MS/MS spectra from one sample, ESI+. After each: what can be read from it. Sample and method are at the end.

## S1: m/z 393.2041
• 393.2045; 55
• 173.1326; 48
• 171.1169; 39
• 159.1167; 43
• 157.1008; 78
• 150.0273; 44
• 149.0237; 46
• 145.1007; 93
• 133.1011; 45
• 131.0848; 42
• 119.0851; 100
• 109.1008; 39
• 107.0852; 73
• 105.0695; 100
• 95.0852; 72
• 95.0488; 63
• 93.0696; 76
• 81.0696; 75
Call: Ion formula C23H30NaO4+; adduct and structure open. This ion alone may not settle the call.
Peak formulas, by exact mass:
81.0696 C6H9+
93.0696 C7H9+
95.0488 C6H7O+
95.0852 C7H11+
105.0695 C8H9+
107.0852 C8H11+
109.1008 C8H13+
119.0851 C9H11+
131.0848 C10H11+
133.1011 C10H13+
145.1007 C11H13+
149.0237 C8H5O3+
157.1008 C12H13+
159.1167 C12H15+
171.1169 C13H15+
173.1326 C13H17+
393.2045 precursor

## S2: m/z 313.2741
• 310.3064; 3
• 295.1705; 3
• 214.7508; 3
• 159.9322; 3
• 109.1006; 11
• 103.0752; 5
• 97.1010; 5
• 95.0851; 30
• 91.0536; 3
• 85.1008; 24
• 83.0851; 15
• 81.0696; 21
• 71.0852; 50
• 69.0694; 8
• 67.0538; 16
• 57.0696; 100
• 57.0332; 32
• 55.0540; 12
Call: Ion formula C19H37O3+; adduct and structure open. Class: Glycerolipids.
Peak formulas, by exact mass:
55.0540 C4H7+
57.0332 C3H5O+
57.0696 C4H9+
67.0538 C5H7+
69.0694 C5H9+
71.0852 C5H11+
81.0696 C6H9+
83.0851 C6H11+
85.1008 C6H13+
95.0851 C7H11+
97.1010 C7H13+
103.0752 C5H11O2+
109.1006 C8H13+

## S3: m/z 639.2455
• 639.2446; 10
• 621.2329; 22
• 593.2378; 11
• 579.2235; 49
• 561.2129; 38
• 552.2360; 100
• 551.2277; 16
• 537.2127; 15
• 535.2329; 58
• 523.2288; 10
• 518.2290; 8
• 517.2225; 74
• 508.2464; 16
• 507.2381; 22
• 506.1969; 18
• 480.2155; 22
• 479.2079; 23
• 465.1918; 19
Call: C35H35N4O8+; most likely C35H34N4O8 as [M+H]+. No structure assigned. Class: Tetrapyrroles and derivatives.
Peak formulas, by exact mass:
465.1918 C28H25N4O3+
480.2155 C31H30NO4+
508.2464 C33H34NO4+
537.2127 C31H29N4O5+
551.2277 C32H31N4O5+
552.2360 C34H34NO6+
561.2129 C33H29N4O5+
579.2235 C33H31N4O6+
593.2378 C34H33N4O6+
621.2329 C35H33N4O7+
639.2446 precursor

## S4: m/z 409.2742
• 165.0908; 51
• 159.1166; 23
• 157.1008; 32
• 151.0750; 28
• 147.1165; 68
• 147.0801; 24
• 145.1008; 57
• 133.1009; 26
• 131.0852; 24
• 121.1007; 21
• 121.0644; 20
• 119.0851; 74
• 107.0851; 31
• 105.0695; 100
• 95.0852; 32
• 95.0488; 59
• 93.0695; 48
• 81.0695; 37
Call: Ion formula C27H37O3+; adduct and structure open.
Peak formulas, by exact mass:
81.0695 C6H9+
93.0695 C7H9+
95.0488 C6H7O+
95.0852 C7H11+
105.0695 C8H9+
107.0851 C8H11+
119.0851 C9H11+
121.0644 C8H9O+
121.1007 C9H13+
131.0852 C10H11+
133.1009 C10H13+
145.1008 C11H13+
147.0801 C10H11O+
147.1165 C11H15+
151.0750 C9H11O2+
157.1008 C12H13+
159.1166 C12H15+
165.0908 C10H13O2+

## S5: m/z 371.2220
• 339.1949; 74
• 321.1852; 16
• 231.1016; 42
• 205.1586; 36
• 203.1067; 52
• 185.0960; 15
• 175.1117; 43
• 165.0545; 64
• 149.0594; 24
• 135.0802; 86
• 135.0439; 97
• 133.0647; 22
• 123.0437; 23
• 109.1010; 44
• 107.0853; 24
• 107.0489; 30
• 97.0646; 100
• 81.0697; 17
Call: Ion formula C23H31O4+; adduct and structure open.
Peak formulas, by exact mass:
81.0697 C6H9+
97.0646 C6H9O+
107.0489 C7H7O+
107.0853 C8H11+
109.1010 C8H13+
123.0437 C7H7O2+
133.0647 C9H9O+
135.0439 C8H7O2+
135.0802 C9H11O+
149.0594 C9H9O2+
165.0545 C9H9O3+
175.1117 C12H15O+
185.0960 C13H13O+
203.1067 C13H15O2+
205.1586 C14H21O+
231.1016 C14H15O3+
321.1852 C22H25O2+
339.1949 C22H27O3+

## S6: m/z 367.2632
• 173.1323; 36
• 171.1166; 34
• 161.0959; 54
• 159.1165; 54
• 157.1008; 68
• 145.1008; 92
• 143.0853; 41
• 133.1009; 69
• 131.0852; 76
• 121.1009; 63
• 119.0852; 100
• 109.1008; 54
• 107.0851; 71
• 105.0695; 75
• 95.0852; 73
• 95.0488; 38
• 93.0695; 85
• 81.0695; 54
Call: Ion formula C25H35O2+; adduct and structure open.
Peak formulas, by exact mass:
81.0695 C6H9+
93.0695 C7H9+
95.0488 C6H7O+
95.0852 C7H11+
105.0695 C8H9+
107.0851 C8H11+
109.1008 C8H13+
119.0852 C9H11+
121.1009 C9H13+
131.0852 C10H11+
133.1009 C10H13+
143.0853 C11H11+
145.1008 C11H13+
157.1008 C12H13+
159.1165 C12H15+
161.0959 C11H13O+
171.1166 C13H15+
173.1323 C13H17+
Possible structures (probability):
CC(C=O)=CC=CC=C(C)C=CC=C(C)C=CC1C(C)=CC(O)CC1(C)C as [M+H]+, p=19%
CC(C=O)=CC=CC=C(C)C=CC=C(C)C=CC1(O)C(C)(C)CCCC1(C)O as [M+H-H2O]+, p=8%
not listed, p=73%

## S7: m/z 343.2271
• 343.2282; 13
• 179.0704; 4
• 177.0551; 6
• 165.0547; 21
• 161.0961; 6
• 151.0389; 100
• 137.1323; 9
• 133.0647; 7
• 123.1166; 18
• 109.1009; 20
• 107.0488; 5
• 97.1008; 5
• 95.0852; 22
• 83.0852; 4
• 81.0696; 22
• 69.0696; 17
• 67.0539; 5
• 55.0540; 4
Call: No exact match. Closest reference: 4-hydroxy-3-[(2E,6E)-4-hydroxy-3,7,11-trimethyldodeca-2,6,10-trienyl]benzoic acid, CC(C)=CCCC(C)=CCC(O)C(C)=CCc1cc(C(=O)O)ccc1O ([M+H-H2O]+ 341.2111), shifted by +2.0157 (+H2). That gives C22H31O3+. Probably two more hydrogens (a reduced form); the site is not known. Treat the relationship as a lead only.
Peak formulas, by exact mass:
55.0540 C4H7+
67.0539 C5H7+
69.0696 C5H9+
81.0696 C6H9+
83.0852 C6H11+
95.0852 C7H11+
97.1008 C7H13+
109.1009 C8H13+
123.1166 C9H15+
133.0647 C9H9O+
137.1323 C10H17+
151.0389 C8H7O3+
161.0961 C11H13O+
165.0547 C9H9O3+
177.0551 C10H9O3+
179.0704 C10H11O3+
343.2282 precursor

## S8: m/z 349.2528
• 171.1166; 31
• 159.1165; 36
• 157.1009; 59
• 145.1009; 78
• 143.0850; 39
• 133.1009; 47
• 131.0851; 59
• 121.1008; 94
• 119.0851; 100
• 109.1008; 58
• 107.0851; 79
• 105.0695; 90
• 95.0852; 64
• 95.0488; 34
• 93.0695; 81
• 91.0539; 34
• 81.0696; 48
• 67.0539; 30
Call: Ion formula C25H33O+; adduct and structure open.
Peak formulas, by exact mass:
67.0539 C5H7+
81.0696 C6H9+
91.0539 C7H7+
93.0695 C7H9+
95.0488 C6H7O+
95.0852 C7H11+
105.0695 C8H9+
107.0851 C8H11+
109.1008 C8H13+
119.0851 C9H11+
121.1008 C9H13+
131.0851 C10H11+
133.1009 C10H13+
143.0850 C11H11+
145.1009 C11H13+
157.1009 C12H13+
159.1165 C12H15+
171.1166 C13H15+
Possible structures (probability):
CC(C=O)=CC=CC=C(C)C=CC=C(C)C=CC1C(C)=CC(O)CC1(C)C as [M+H-H2O]+, p=9%
CC(C=O)=CC=CC=C(C)C=CC=C(C)C=CC1C(C)=CC=CC1(C)C as [M+H]+ (in silico), p=4%
CC(C)=CC=CC(C)=CC=CC(C)=CC=CC=C(C)C=CC=C(C)C=O as [M+H]+ (in silico), p=3%
not listed, p=84%
